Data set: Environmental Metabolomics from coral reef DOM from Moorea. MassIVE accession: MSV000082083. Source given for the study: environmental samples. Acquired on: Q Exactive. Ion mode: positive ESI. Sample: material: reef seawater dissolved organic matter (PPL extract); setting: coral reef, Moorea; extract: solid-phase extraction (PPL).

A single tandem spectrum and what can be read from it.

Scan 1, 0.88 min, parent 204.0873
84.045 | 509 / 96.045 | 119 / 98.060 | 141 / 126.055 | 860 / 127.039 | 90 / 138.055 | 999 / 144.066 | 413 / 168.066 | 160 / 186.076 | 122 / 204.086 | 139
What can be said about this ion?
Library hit: N-acetylglucosamine; C8H15NO6; [M+H-H2O]+; OC1C(O)C(CO)OC(O)C1NC(C)=O. The spectrum does not separate it from N-Acetyl-D-Mannosamine (CC(=O)NC(C=O)C(O)C(O)C(O)CO). (Organic oxygen compounds / Organooxygen compounds).
Peak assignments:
  84.045 C4H6NO+
  96.045 C5H6NO+
  98.060 C5H8NO+
  126.055 C6H8NO2+
  127.039 C6H7O3+
  138.055 C7H8NO2+
  144.066 C6H10NO3+
  168.066 C8H10NO3+
  186.076 C8H12NO4+
  204.086 C8H14NO5+ precursor
